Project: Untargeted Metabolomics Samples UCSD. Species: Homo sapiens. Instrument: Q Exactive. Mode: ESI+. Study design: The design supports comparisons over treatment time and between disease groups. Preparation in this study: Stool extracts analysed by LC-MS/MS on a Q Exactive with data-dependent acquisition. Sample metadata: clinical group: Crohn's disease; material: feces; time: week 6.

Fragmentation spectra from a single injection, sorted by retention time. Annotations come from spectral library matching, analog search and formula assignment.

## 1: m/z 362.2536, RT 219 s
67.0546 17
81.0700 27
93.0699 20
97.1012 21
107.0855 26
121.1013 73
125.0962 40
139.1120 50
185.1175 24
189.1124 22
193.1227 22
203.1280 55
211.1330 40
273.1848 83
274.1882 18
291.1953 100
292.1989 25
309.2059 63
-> Ion C18H36NO6+, likely [M+NH4]+ of C18H32O6; structure open.
Fragment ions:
67.0546 = C5H7+
81.0700 = C6H9+
93.0699 = C7H9+
97.1012 = C7H13+
107.0855 = C8H11+
121.1013 = C9H13+
125.0962 = C8H13O+
139.1120 = C9H15O+
185.1175 = C10H17O3+
189.1124 = C9H17O4+
193.1227 = C12H17O2+
203.1280 = C10H19O4+
273.1848 = C18H25O2+ (H11NO4 lost)
291.1953 = C18H27O3+ (H9NO3 lost)
309.2059 = C18H29O4+ (2 H2O + NH3 lost)
Possible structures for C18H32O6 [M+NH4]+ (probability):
delta14-10-PhytoF, CCC(O)C=CC1OC(C(O)CCCCCCCC(=O)O)CC1O 0.15
delta14-9-PhytoF, CCC(O)C=CC(O)C1CC(O)C(CCCCCCCC(=O)O)O1 0.07
FA 18:2+4O, CCC(O)C1CC(O)C(C=CC(O)CCCCCCCC(=O)O)O1 0.04
9-hydroxy-10-oxooctadecanedioic acid, O=C(O)CCCCCCCC(=O)C(O)CCCCCCCC(=O)O 0.03
not listed 0.71

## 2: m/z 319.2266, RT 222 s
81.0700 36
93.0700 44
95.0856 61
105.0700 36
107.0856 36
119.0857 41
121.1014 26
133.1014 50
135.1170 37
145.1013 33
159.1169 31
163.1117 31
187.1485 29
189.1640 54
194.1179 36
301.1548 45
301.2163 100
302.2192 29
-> The ion is C20H31O3+.
Fragment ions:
81.0700 = C6H9+
93.0700 = C7H9+
95.0856 = C7H11+
105.0700 = C8H9+
107.0856 = C8H11+
119.0857 = C9H11+
121.1014 = C9H13+
133.1014 = C10H13+
135.1170 = C10H15+
145.1013 = C11H13+
159.1169 = C12H15+
163.1117 = C11H15O+
187.1485 = C14H19+
189.1640 = C14H21+
301.2163 = C20H29O2+ (H2O lost)

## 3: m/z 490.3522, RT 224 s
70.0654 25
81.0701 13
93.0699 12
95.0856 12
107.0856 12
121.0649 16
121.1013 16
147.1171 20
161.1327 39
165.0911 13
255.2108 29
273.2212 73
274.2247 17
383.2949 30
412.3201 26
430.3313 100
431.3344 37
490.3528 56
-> Ion C29H48NO5+, likely [M+H]+ of C29H47NO5; structure open.
Fragment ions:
70.0654 = C4H8N+
81.0701 = C6H9+
93.0699 = C7H9+
95.0856 = C7H11+
107.0856 = C8H11+
121.0649 = C8H9O+
121.1013 = C9H13+
147.1171 = C11H15+
161.1327 = C12H17+
165.0911 = C10H13O2+
255.2108 = C19H27+
273.2212 = C19H29O+
383.2949 = C26H39O2+
412.3201 = C27H42NO2+ (C2H6O3 lost)
430.3313 = C27H44NO3+ (C2H4O2 lost)
490.3528 = precursor
Possible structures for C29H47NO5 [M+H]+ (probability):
CC(=O)OC1CC(CO)CNC12OC1CC3C4CCC5CC(O)CCC5(C)C4CCC3(C)C1C2C (in silico) 0.10
not listed 0.90

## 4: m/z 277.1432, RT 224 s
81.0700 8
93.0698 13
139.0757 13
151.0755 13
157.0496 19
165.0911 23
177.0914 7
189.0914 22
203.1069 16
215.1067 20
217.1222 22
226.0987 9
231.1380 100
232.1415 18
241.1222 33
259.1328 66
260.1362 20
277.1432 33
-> Ion C16H21O4+, likely [M+H]+ of C16H20O4; structure open.
Fragment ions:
81.0700 = C6H9+
93.0698 = C7H9+
139.0757 = C8H11O2+
151.0755 = C9H11O2+
157.0496 = C7H9O4+
165.0911 = C10H13O2+
177.0914 = C11H13O2+
189.0914 = C12H13O2+ (C4H8O2 lost)
203.1069 = C13H15O2+ (C3H6O2 lost)
215.1067 = C14H15O2+ (C2H6O2 lost)
217.1222 = C14H17O2+ (C2H4O2 lost)
231.1380 = C15H19O2+ (CH2O2 lost)
241.1222 = C16H17O2+ (2 H2O lost)
259.1328 = C16H19O3+ (H2O lost)
277.1432 = precursor
Possible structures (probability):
CC1=C(C)C(=O)C(CCC2(C)CCC(=O)O2)=C(C)C1=O as [M+H]+ 0.21
CC(=CCC1=C(C)C(=O)C(C)=C(C)C1=O)CCC(=O)O as [M+H]+ 0.16
Tocopheronic acid, CC1=C(C)C(=O)C(CCC(C)(O)CCC(=O)O)=C(C)C1=O as [M+H-H2O]+ 0.07
not listed 0.56

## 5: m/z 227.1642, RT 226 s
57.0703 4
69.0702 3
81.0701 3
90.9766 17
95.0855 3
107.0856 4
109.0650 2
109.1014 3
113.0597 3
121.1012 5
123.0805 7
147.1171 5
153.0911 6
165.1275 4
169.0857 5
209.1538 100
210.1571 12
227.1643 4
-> The ion is C13H23O3+.
Fragment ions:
107.0856 = C8H11+
121.1012 = C9H13+
123.0805 = C8H11O+
147.1171 = C11H15+ (C2H8O3 lost)
153.0911 = C9H13O2+ (C4H10O lost)
169.0857 = C9H13O3+ (C4H10 lost)
209.1538 = C13H21O2+ (H2O lost)
227.1643 = precursor

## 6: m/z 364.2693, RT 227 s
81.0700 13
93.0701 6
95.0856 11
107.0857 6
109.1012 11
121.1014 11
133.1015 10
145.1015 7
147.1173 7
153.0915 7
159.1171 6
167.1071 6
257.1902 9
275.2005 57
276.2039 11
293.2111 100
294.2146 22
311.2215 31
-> Ion C18H38NO6+, likely [M+NH4]+ of C18H34O6; structure open.
Fragment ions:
81.0700 = C6H9+
93.0701 = C7H9+
95.0856 = C7H11+
107.0857 = C8H11+
109.1012 = C8H13+
121.1014 = C9H13+
133.1015 = C10H13+
145.1015 = C11H13+
147.1173 = C11H15+
153.0915 = C9H13O2+
159.1171 = C12H15+
167.1071 = C10H15O2+
275.2005 = C18H27O2+ (H11NO4 lost)
293.2111 = C18H29O3+ (H9NO3 lost)
311.2215 = C18H31O4+ (2 H2O + NH3 lost)
Possible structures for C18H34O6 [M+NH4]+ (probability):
Phloionic acid, O=C(O)CCCCCCCC(O)C(O)CCCCCCCC(=O)O 0.46
not listed 0.54

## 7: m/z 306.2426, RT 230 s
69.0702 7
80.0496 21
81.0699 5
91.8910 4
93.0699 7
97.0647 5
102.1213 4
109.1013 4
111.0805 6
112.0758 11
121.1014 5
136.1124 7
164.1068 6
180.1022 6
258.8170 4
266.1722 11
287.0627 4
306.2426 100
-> The ion is C19H32NO2+.
Fragment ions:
69.0702 = C5H9+
80.0496 = C5H6N+
81.0699 = C6H9+
93.0699 = C7H9+
97.0647 = C6H9O+
109.1013 = C8H13+
111.0805 = C7H11O+
112.0758 = C6H10NO+
121.1014 = C9H13+
136.1124 = C9H14N+
164.1068 = C10H14NO+
180.1022 = C10H14NO2+
306.2426 = precursor

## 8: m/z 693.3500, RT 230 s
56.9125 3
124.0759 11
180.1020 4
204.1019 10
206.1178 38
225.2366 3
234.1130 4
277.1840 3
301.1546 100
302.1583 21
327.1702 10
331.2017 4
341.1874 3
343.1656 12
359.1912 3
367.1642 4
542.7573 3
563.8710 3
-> Not annotated.

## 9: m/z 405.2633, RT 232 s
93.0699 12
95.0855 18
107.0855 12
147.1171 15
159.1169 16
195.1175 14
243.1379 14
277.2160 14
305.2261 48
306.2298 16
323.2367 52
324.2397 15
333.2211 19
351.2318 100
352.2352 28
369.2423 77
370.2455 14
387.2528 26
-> Tentative: 3a-7,12-diketo-cholanic-acid (C24H36O5, [M+H]+), O=C1CC2C(C(=O)CC3CC(O)CCC32C)C2CCC(C(C)CCC(=O)O)C12C, or a close isomer.
Fragment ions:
93.0699 = C7H9+
95.0855 = C7H11+
107.0855 = C8H11+
147.1171 = C11H15+
159.1169 = C12H15+
195.1175 = C15H15+
243.1379 = C16H19O2+
305.2261 = C23H29+
323.2367 = C23H31O+ (CH6O4 lost)
333.2211 = C24H29O+ (H8O4 lost)
351.2318 = C24H31O2+ (3 H2O lost)
369.2423 = C24H33O3+ (2 H2O lost)
387.2528 = C24H35O4+ (H2O lost)

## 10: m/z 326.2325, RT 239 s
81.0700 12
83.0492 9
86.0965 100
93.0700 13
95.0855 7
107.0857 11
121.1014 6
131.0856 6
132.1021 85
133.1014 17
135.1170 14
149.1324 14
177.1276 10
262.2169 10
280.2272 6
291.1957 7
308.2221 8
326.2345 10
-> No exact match. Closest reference: JA-L-Ile, CCC=CCC1C(=O)CCC1CC(=O)NC(C(=O)O)C(C)CC ([M+H]+ 324.2169), shifted by +2.0157 (+H2). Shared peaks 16, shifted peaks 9. Likely C18H31NO4, observed as [M+H]+. The formula is firmer than the structure.
Fragment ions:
81.0700 = C6H9+
83.0492 = C5H7O+
86.0965 = C5H12N+
93.0700 = C7H9+
95.0855 = C7H11+
107.0857 = C8H11+
121.1014 = C9H13+
131.0856 = C10H11+
132.1021 = C6H14NO2+
133.1014 = C10H13+
135.1170 = C10H15+
149.1324 = C11H17+
177.1276 = C12H17O+
262.2169 = C17H28NO+ (CH2O2 + H2O lost)
280.2272 = C17H30NO2+ (CH2O2 lost)
308.2221 = C18H30NO3+ (H2O lost)
326.2345 = precursor

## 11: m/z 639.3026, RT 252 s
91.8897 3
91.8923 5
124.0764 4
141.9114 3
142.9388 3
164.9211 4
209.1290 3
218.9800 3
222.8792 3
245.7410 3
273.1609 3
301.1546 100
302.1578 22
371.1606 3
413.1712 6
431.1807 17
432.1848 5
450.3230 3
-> No confident match or formula.

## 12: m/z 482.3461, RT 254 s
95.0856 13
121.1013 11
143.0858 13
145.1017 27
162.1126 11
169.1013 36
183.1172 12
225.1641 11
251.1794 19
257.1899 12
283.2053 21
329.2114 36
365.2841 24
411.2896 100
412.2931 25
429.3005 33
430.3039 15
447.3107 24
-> Ion C27H48NO6+, likely [M+NH4]+ of C27H44O6; structure open. Likely class: Steroids and steroid derivatives.
Fragment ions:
95.0856 = C7H11+
121.1013 = C9H13+
143.0858 = C11H11+
145.1017 = C11H13+
162.1126 = C7H16NO3+
169.1013 = C13H13+
183.1172 = C14H15+
225.1641 = C17H21+
251.1794 = C19H23+
257.1899 = C18H25O+
365.2841 = C26H37O+
411.2896 = C27H39O3+ (H9NO3 lost)
429.3005 = C27H41O4+ (2 H2O + NH3 lost)
447.3107 = C27H43O5+ (H2O + NH3 lost)
Possible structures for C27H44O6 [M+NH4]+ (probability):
Ecdysone, CC(C(O)CCC(C)(C)O)C1CCC2(O)C3=CC(=O)C4CC(O)C(O)CC4(C)C3CCC12C 0.15
Ponasterone A, CC(C)CCC(O)C(C)(O)C1CCC2(O)C3=CC(=O)C4CC(O)C(O)CC4(C)C3CCC12C 0.08
CC(=CCCC(C)C1CCC2C3C(O)CC4CC(O)CC(O)C4(C)C3CC(O)C12C)C(=O)O 0.03
not listed 0.74

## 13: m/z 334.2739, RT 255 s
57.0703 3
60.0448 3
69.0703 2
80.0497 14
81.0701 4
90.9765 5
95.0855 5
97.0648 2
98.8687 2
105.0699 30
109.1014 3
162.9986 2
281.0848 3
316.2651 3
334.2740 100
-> Tentative composition C21H36NO2+.
Fragment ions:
57.0703 = C4H9+
60.0448 = C2H6NO+
69.0703 = C5H9+
80.0497 = C5H6N+
81.0701 = C6H9+
95.0855 = C7H11+
97.0648 = C6H9O+
105.0699 = C8H9+
109.1014 = C8H13+
316.2651 = C21H34NO+ (H2O lost)
334.2740 = precursor
Possible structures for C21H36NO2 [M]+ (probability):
16-pyridin-1-ium-1-ylhexadecanoic acid, O=C(O)CCCCCCCCCCCCCCC[n+]1ccccc1 0.26
not listed 0.74

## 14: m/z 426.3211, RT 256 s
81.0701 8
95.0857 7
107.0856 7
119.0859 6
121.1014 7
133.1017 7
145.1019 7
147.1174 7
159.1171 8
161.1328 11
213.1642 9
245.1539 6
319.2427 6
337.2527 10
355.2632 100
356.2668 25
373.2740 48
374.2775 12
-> The ion is C24H44NO5+.
Fragment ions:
81.0701 = C6H9+
95.0857 = C7H11+
107.0856 = C8H11+
119.0859 = C9H11+
121.1014 = C9H13+
133.1017 = C10H13+
145.1019 = C11H13+
147.1174 = C11H15+
159.1171 = C12H15+
161.1328 = C12H17+
213.1642 = C16H21+
337.2527 = C24H33O+ (H11NO4 lost)
355.2632 = C24H35O2+ (H9NO3 lost)
373.2740 = C24H37O3+ (2 H2O + NH3 lost)

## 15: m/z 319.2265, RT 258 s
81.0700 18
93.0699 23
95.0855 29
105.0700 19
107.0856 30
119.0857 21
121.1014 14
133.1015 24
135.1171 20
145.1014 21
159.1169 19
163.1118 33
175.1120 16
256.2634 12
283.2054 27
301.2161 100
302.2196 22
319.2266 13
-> The ion is C20H31O3+.
Fragment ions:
81.0700 = C6H9+
93.0699 = C7H9+
95.0855 = C7H11+
105.0700 = C8H9+
107.0856 = C8H11+
119.0857 = C9H11+
121.1014 = C9H13+
133.1015 = C10H13+
135.1171 = C10H15+
145.1014 = C11H13+
159.1169 = C12H15+
163.1118 = C11H15O+
175.1120 = C12H15O+
283.2054 = C20H27O+ (2 H2O lost)
301.2161 = C20H29O2+ (H2O lost)
319.2266 = precursor

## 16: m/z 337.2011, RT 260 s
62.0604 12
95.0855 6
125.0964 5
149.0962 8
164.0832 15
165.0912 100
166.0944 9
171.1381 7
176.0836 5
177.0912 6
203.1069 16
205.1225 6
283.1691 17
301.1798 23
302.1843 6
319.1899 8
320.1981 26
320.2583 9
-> The ion is C19H29O5+.
Fragment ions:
95.0855 = C7H11+
125.0964 = C8H13O+
149.0962 = C10H13O+
164.0832 = C10H12O2+•
165.0912 = C10H13O2+
171.1381 = C10H19O2+
177.0912 = C11H13O2+
203.1069 = C13H15O2+
205.1225 = C13H17O2+
283.1691 = C19H23O2+ (3 H2O lost)
301.1798 = C19H25O3+ (2 H2O lost)
319.1899 = C19H27O4+ (H2O lost)
320.1981 = C19H28O4+•

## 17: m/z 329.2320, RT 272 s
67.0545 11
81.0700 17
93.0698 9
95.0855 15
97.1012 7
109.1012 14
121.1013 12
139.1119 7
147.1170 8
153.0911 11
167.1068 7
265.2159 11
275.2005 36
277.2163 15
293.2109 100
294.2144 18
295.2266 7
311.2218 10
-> The ion is C18H33O5+.
Fragment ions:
67.0545 = C5H7+
81.0700 = C6H9+
93.0698 = C7H9+
95.0855 = C7H11+
97.1012 = C7H13+
109.1012 = C8H13+
121.1013 = C9H13+
139.1119 = C9H15O+
147.1170 = C11H15+
153.0911 = C9H13O2+
167.1068 = C10H15O2+
265.2159 = C17H29O2+ (CH2O2 + H2O lost)
275.2005 = C18H27O2+ (3 H2O lost)
293.2109 = C18H29O3+ (2 H2O lost)
311.2218 = C18H31O4+ (H2O lost)

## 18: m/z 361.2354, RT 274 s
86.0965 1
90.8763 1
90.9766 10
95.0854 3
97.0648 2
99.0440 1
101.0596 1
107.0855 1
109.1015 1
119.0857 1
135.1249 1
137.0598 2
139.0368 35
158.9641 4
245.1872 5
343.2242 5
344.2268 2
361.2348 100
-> Ion C20H34NaO4+, likely [M+Na]+ of C20H34O4; structure open.
Fragment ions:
95.0854 = C7H11+
97.0648 = C6H9O+
99.0440 = C5H7O2+
137.0598 = C8H9O2+
139.0368 = C5H8NaO3+
245.1872 = C15H26NaO+
343.2242 = C20H32NaO3+ (H2O lost)
361.2348 = precursor

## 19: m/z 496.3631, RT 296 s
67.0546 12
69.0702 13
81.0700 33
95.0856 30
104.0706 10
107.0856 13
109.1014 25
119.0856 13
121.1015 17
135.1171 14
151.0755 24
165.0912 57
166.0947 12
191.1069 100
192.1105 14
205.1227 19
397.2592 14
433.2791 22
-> Ion C28H50NO6+, likely [M+NH4]+ of C28H46O6; structure open.
Fragment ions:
67.0546 = C5H7+
69.0702 = C5H9+
81.0700 = C6H9+
95.0856 = C7H11+
107.0856 = C8H11+
109.1014 = C8H13+
119.0856 = C9H11+
121.1015 = C9H13+
135.1171 = C10H15+
151.0755 = C9H11O2+
165.0912 = C10H13O2+
191.1069 = C12H15O2+
205.1227 = C13H17O2+
397.2592 = C22H37O6+ (C6H13N lost)

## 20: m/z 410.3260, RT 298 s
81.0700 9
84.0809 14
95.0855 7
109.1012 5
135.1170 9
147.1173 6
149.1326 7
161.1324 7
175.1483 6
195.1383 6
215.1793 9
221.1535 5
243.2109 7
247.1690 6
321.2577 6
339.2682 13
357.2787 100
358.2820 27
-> The ion is C24H44NO4+.
Fragment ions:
81.0700 = C6H9+
95.0855 = C7H11+
109.1012 = C8H13+
135.1170 = C10H15+
147.1173 = C11H15+
149.1326 = C11H17+
161.1324 = C12H17+
175.1483 = C13H19+
195.1383 = C12H19O2+
215.1793 = C16H23+
221.1535 = C14H21O2+
321.2577 = C24H33+ (H11NO4 lost)
339.2682 = C24H35O+ (H9NO3 lost)
357.2787 = C24H37O2+ (2 H2O + NH3 lost)

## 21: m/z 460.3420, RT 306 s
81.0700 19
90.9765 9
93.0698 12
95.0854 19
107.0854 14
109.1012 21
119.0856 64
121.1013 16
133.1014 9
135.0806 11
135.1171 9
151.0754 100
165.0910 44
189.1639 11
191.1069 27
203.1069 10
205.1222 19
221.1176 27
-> Ion C28H46NO4+, likely [M+NH4]+ of C28H42O4; structure open. Likely class: Prenol lipids.
Fragment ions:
81.0700 = C6H9+
93.0698 = C7H9+
95.0854 = C7H11+
107.0854 = C8H11+
109.1012 = C8H13+
119.0856 = C9H11+
121.1013 = C9H13+
133.1014 = C10H13+
135.0806 = C9H11O+
135.1171 = C10H15+
151.0754 = C9H11O2+
165.0910 = C10H13O2+
189.1639 = C14H21+
191.1069 = C12H15O2+
203.1069 = C13H15O2+
205.1222 = C13H17O2+
221.1176 = C13H17O3+

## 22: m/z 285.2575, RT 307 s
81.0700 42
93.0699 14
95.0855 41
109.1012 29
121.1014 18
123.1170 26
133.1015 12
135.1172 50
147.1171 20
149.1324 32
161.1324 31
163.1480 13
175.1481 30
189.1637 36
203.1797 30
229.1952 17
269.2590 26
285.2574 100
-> The ion is C21H33+.
Fragment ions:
81.0700 = C6H9+
93.0699 = C7H9+
95.0855 = C7H11+
109.1012 = C8H13+
121.1014 = C9H13+
123.1170 = C9H15+
133.1015 = C10H13+
135.1172 = C10H15+
147.1171 = C11H15+
149.1324 = C11H17+
161.1324 = C12H17+
163.1480 = C12H19+
175.1481 = C13H19+
189.1637 = C14H21+ (C7H12 lost)
203.1797 = C15H23+ (C6H10 lost)
229.1952 = C17H25+ (C4H8 lost)
285.2574 = precursor
Possible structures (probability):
pregnanediol, CC(O)C1CCC2C3CCC4CC(O)CCC4(C)C3CCC12C as [M+H-2H2O]+ 0.45
5alpha-pregnene-3beta-ol, C=CC1CCC2C3CCC4CC(O)CCC4(C)C3CCC12C as [M+H-H2O]+ 0.04
not listed 0.51

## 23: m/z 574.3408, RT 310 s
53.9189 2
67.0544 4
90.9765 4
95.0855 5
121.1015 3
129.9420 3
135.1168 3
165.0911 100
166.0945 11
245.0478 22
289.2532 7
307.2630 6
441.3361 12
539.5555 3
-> Ion C29H52NO8S+, likely [M+NH4]+ of C29H48O8S; structure open.
Fragment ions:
95.0855 = C7H11+
165.0911 = C10H13O2+
245.0478 = C10H13O5S+
289.2532 = C20H33O+
307.2630 = C20H35O2+
Possible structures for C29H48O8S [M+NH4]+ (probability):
Cc1c(C)c2c(c(C)c1OS(=O)(=O)O)CCC(C)(CCCC(C)CCCC(C)(O)CCCC(C)C(=O)O)O2 (in silico) 0.16
not listed 0.84

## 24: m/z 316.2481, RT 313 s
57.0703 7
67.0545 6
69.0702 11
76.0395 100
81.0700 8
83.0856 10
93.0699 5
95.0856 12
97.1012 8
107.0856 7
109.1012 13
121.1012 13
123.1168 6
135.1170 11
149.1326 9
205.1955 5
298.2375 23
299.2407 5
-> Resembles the [M+H]+ spectrum of 3-hydroxytetradecanoyl glycine (CCCCCCCCCCCC(O)CC(=O)NCC(=O)O, m/z 302.2326); the precursor differs by +CH2. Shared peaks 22, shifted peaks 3. Likely C17H33NO4, observed as [M+H]+. Suggests one more CH2 (methylated form or homolog). The scaffold is a hypothesis.
Fragment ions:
57.0703 = C4H9+
67.0545 = C5H7+
69.0702 = C5H9+
76.0395 = C2H6NO2+
81.0700 = C6H9+
83.0856 = C6H11+
93.0699 = C7H9+
95.0856 = C7H11+
97.1012 = C7H13+
107.0856 = C8H11+
109.1012 = C8H13+
121.1012 = C9H13+
123.1168 = C9H15+
135.1170 = C10H15+
149.1326 = C11H17+
205.1955 = C15H25+
298.2375 = C17H32NO3+ (H2O lost)

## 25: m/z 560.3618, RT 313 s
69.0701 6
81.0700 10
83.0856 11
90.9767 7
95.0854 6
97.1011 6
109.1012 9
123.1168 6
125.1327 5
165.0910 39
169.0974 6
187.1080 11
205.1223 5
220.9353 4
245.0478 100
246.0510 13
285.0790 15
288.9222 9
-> Ion C29H54NO7S+, likely [M+NH4]+ of C29H50O7S; structure open.
Fragment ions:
69.0701 = C5H9+
81.0700 = C6H9+
83.0856 = C6H11+
95.0854 = C7H11+
97.1011 = C7H13+
109.1012 = C8H13+
123.1168 = C9H15+
125.1327 = C9H17+
165.0910 = C10H13O2+
205.1223 = C13H17O2+
245.0478 = C10H13O5S+
285.0790 = C13H17O5S+
Possible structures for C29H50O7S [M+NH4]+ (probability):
Cc1c(C)c2c(c(C)c1OS(=O)(=O)O)CCC(C)(CCCC(C)CCCC(C)(O)CCCC(C)(C)O)O2 (in silico) 0.15
not listed 0.85

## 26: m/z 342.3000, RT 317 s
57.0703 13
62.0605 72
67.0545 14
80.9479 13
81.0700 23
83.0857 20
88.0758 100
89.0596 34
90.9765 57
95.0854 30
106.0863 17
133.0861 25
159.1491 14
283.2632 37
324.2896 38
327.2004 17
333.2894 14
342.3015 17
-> The ion is C20H40NO3+.
Fragment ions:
57.0703 = C4H9+
62.0605 = C2H8NO+
67.0545 = C5H7+
81.0700 = C6H9+
83.0857 = C6H11+
88.0758 = C4H10NO+
95.0854 = C7H11+
106.0863 = C4H12NO2+
283.2632 = C18H35O2+ (C2H5NO lost)
324.2896 = C20H38NO2+ (H2O lost)
342.3015 = precursor

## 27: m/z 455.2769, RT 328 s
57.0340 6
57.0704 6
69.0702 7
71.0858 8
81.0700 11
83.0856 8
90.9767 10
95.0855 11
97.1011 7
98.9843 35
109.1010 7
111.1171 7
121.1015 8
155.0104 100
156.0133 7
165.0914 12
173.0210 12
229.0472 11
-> Ion C21H44O8P+, likely [M+H]+ of C21H43O8P; structure open.
Fragment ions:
57.0340 = C3H5O+
57.0704 = C4H9+
69.0702 = C5H9+
71.0858 = C5H11+
81.0700 = C6H9+
83.0856 = C6H11+
95.0855 = C7H11+
97.1011 = C7H13+
98.9843 = H4O4P+
109.1010 = C8H13+
111.1171 = C8H15+
121.1015 = C9H13+
155.0104 = C3H8O5P+
165.0914 = C10H13O2+
173.0210 = C3H10O6P+
229.0472 = C6H14O7P+

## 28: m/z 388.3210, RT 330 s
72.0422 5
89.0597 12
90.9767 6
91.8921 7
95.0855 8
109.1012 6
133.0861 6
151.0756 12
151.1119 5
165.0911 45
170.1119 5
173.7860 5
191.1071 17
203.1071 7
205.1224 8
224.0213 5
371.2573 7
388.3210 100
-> The ion is C25H42NO2+.
Fragment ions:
95.0855 = C7H11+
109.1012 = C8H13+
151.0756 = C9H11O2+
151.1119 = C10H15O+
165.0911 = C10H13O2+
191.1071 = C12H15O2+
203.1071 = C13H15O2+
205.1224 = C13H17O2+
388.3210 = precursor

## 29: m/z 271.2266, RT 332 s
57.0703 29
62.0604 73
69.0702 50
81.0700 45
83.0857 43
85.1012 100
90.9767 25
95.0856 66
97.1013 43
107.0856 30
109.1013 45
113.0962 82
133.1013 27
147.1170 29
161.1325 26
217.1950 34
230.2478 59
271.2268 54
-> Ion C16H31O3+, likely [M+H]+ of C16H30O3; structure open.
Fragment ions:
57.0703 = C4H9+
69.0702 = C5H9+
81.0700 = C6H9+
83.0857 = C6H11+
85.1012 = C6H13+
95.0856 = C7H11+
97.1013 = C7H13+
107.0856 = C8H11+
109.1013 = C8H13+
113.0962 = C7H13O+
133.1013 = C10H13+
147.1170 = C11H15+
217.1950 = C16H25+ (3 H2O lost)
271.2268 = precursor
Possible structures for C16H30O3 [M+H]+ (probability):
10-keto palmitic acid, CCCCCCC(=O)CCCCCCCCC(=O)O 0.30
not listed 0.70
